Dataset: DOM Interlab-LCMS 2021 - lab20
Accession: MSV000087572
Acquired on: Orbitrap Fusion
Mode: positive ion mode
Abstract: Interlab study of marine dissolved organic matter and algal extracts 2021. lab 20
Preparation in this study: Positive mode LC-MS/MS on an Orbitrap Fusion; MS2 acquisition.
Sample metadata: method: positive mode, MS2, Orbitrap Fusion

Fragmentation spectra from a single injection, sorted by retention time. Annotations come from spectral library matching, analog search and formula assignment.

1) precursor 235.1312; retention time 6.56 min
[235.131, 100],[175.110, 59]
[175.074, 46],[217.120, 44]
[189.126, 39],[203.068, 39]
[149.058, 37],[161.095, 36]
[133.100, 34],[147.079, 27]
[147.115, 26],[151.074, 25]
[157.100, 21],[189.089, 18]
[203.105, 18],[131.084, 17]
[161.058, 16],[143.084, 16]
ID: The ion is C14H19O3+.

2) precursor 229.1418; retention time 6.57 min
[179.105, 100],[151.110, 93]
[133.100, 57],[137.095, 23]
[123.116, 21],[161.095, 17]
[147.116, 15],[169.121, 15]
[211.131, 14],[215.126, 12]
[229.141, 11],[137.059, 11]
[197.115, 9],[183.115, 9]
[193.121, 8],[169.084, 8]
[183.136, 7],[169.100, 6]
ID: Assigned ions: 179.105 C11H15O2+, 151.110 C10H15O+. C12H21O4+; most likely C12H20O4 as [M+H]+. No structure assigned.

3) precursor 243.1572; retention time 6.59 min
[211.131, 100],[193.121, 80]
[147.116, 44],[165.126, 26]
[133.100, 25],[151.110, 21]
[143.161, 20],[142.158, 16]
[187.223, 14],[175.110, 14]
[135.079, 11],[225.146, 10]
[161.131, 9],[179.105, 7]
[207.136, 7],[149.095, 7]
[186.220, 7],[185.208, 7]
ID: C13H23O4+; most likely C13H22O4 as [M+H]+. No structure assigned.

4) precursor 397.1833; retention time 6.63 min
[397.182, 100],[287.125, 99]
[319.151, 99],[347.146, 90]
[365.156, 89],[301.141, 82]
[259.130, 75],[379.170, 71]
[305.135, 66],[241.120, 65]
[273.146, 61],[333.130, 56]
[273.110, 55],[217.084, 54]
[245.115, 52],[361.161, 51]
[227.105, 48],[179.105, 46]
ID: C20H29O8+; most likely C20H28O8 as [M+H]+. No structure assigned.

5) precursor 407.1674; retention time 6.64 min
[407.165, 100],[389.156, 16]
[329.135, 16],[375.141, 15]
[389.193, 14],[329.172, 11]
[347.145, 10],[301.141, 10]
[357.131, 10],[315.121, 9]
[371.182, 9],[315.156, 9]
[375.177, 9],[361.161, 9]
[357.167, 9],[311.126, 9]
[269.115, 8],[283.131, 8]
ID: C21H27O8+; most likely C21H26O8 as [M+H]+. No structure assigned.

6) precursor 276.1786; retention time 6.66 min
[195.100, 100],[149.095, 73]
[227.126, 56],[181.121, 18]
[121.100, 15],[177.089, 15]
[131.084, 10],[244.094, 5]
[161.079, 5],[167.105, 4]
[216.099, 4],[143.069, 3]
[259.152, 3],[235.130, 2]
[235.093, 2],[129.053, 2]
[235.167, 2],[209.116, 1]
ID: C13H26NO5+; most likely C13H22O5 as [M+NH4]+. No structure assigned. Likely class: Fatty Acyls.
Ranked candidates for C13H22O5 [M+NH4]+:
- 24% dimethyl 6-oxoundecanedioate, COC(=O)CCCCC(=O)CCCCC(=O)OC
- 76% something else

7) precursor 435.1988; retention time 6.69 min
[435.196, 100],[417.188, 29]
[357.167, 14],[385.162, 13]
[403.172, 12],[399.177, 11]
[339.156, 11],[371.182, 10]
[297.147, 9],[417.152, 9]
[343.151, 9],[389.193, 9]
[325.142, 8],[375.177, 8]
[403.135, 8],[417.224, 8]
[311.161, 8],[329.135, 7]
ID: Assigned ions: 417.188 C23H29O7+, 403.172 C22H27O7+, 399.177 C23H27O6+, 385.162 C22H25O6+, 357.167 C21H25O5+, 339.156 C21H23O4+. C23H31O8+; most likely C23H30O8 as [M+H]+. No structure assigned.

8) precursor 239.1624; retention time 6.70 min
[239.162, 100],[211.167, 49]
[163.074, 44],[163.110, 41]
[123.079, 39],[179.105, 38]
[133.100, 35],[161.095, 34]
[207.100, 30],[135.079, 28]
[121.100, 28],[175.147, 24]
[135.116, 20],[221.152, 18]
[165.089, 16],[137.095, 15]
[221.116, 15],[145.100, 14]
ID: Fragments: 211.167 C13H23O2+, 163.110 C11H15O+, 123.079 C8H11O+. The ion is C14H23O3+.

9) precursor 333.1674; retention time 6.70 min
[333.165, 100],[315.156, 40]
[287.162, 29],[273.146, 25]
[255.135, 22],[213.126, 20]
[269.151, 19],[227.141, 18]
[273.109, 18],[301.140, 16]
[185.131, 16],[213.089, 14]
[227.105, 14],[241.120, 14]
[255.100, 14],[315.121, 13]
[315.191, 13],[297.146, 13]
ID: The ion is C19H25O5+.

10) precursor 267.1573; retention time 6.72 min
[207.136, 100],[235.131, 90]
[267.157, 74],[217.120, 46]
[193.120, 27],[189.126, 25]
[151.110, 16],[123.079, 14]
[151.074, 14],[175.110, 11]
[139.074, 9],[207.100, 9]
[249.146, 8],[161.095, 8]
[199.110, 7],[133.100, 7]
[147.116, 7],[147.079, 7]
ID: Level 3: related to the [M+H]+ ion of Methyl jasmonate, CCC=CCC1C(=O)CCC1CC(=O)OC, with +C2H2O (+42.0106 Da). That gives C15H22O4 ([M+H]+). The scaffold is a hypothesis.

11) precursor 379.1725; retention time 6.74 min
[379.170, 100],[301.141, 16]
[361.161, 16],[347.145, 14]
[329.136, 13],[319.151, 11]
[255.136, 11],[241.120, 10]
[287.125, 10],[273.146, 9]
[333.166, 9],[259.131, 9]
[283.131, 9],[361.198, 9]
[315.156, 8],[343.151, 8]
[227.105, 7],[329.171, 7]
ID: Main product ions: 361.161 C20H25O6+, 347.145 C19H23O6+, 329.136 C19H21O5+, 301.141 C18H21O4+. C20H27O7+; most likely C20H26O7 as [M+H]+. No structure assigned.

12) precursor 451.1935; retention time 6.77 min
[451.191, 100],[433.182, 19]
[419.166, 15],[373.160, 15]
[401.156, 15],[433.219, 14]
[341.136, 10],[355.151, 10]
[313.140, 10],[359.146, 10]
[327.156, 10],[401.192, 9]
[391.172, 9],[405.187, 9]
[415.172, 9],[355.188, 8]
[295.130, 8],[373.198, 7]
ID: C23H31O9+; most likely C23H30O9 as [M+H]+. No structure assigned.

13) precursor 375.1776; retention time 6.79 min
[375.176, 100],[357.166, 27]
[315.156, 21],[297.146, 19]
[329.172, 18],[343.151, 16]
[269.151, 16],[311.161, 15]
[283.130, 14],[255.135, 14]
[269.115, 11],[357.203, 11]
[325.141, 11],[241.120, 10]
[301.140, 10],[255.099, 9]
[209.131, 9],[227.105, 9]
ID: The ion is C21H27O6+.

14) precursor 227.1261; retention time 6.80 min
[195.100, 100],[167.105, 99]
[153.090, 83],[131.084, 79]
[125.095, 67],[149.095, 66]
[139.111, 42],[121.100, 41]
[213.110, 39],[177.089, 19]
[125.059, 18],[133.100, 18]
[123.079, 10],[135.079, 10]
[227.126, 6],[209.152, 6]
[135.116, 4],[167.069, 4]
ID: The ion is C12H19O4+.

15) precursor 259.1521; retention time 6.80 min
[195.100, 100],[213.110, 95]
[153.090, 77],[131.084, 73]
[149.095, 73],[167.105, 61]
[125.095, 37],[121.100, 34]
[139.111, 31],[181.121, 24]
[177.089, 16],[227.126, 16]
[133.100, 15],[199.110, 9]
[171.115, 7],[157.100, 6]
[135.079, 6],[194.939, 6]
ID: Fragments: 213.110 C11H17O4+, 195.100 C11H15O3+, 153.090 C9H13O2+. C13H23O5+; most likely C13H22O5 as [M+H]+. No structure assigned.

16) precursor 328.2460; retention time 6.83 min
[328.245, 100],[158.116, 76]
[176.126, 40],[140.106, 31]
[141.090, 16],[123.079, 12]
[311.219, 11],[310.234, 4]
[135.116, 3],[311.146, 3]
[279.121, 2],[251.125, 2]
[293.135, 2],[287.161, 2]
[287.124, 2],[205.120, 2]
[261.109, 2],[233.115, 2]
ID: Main product ions: 176.126 C8H18NO3+, 158.116 C8H16NO2+, 140.106 C8H14NO+, 123.079 C8H11O+. C18H33NO4, [M+H]+: CC(C)CC1NC(=O)CCCCCCCC(C)OC(=O)CC1O or an isomer (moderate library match).

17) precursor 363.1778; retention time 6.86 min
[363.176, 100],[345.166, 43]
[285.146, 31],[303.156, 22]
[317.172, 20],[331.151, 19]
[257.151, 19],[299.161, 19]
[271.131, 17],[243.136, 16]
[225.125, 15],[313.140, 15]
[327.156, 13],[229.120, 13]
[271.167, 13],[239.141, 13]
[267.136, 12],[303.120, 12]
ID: The ion is C20H27O6+.

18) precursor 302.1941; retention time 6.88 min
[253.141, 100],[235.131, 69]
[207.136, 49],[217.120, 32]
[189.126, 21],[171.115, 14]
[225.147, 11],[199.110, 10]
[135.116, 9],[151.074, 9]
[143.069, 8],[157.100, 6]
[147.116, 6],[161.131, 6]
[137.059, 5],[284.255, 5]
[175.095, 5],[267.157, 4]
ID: The ion is C15H28NO5+.

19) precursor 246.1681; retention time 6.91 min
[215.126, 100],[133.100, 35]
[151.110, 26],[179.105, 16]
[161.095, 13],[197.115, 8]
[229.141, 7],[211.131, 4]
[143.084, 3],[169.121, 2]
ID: The ion is C12H24NO4+.

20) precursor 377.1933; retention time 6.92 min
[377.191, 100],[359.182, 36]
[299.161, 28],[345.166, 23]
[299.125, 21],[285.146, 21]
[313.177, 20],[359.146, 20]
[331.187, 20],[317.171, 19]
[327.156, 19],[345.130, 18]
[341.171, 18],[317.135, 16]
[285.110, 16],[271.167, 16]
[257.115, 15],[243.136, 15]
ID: Assigned ions: 359.182 C21H27O5+, 345.166 C20H25O5+, 313.177 C20H25O3+, 299.161 C19H23O3+, 299.125 C18H19O4+, 285.146 C18H21O3+. C21H29O6+; most likely C21H28O6 as [M+H]+. No structure assigned.

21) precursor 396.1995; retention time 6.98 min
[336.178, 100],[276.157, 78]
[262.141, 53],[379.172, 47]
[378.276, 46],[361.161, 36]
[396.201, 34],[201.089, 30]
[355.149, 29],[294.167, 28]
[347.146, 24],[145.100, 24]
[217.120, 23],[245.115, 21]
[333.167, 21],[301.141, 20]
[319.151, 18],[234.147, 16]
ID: Fragments: 379.172 C20H27O7+, 361.161 C20H25O6+, 336.178 C18H26NO5+, 276.157 C16H22NO3+, 262.141 C15H20NO3+, 201.089 C13H13O2+. The ion is C20H30NO7+.

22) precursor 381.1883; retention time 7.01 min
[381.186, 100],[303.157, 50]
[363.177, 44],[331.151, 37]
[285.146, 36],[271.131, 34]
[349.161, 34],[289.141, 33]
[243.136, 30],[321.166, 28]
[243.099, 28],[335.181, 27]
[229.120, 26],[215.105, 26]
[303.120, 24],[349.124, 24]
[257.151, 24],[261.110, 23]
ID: C20H29O7+; most likely C20H28O7 as [M+H]+. No structure assigned.

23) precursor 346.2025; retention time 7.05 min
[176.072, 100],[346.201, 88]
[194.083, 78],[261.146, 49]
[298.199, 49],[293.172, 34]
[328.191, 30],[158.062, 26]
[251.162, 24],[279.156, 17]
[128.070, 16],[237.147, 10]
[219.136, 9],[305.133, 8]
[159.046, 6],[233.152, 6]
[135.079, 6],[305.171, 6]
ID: Peaks explained: 298.199 C16H28NO4+, 194.083 C7H16NO3S+, 176.072 C7H14NO2S+. Formula only (level 4): C17H31NO4S, [M+H]+.

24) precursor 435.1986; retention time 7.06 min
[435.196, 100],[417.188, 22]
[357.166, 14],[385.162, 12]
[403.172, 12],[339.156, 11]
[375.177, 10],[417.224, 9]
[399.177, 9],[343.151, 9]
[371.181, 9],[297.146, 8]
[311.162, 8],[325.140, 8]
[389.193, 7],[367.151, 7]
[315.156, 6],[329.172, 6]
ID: C23H31O8+; most likely C23H30O8 as [M+H]+. No structure assigned.

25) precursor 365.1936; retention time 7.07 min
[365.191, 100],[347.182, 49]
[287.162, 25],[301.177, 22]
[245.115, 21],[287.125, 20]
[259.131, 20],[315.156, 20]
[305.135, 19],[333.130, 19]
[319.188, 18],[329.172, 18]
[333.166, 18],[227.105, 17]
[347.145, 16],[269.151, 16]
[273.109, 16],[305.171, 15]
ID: C20H29O6+; most likely C20H28O6 as [M+H]+. No structure assigned.

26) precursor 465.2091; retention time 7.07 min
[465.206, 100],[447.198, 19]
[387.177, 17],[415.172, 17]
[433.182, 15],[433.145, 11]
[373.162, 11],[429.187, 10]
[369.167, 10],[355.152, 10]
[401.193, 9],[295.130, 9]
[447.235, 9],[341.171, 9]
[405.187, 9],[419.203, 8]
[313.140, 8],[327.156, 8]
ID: C24H33O9+; most likely C24H32O9 as [M+H]+. No structure assigned.

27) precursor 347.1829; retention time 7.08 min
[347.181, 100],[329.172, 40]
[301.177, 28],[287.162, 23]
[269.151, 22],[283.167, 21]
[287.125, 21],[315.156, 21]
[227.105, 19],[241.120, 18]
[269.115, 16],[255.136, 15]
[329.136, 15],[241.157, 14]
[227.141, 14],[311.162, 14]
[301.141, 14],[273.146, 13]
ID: The ion is C20H27O5+. May be an in-source fragment of 25.

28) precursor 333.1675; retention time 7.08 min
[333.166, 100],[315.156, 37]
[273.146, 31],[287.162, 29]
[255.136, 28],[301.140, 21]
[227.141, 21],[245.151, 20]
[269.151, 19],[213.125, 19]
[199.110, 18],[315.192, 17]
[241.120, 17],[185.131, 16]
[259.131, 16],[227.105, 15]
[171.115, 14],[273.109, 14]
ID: The ion is C19H25O5+.

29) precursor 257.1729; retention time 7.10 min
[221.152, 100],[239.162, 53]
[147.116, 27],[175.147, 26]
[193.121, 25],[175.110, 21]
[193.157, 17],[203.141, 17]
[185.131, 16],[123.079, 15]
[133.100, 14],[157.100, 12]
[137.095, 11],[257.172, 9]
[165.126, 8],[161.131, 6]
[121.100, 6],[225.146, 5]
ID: C14H25O4+; most likely C14H24O4 as [M+H]+. No structure assigned.
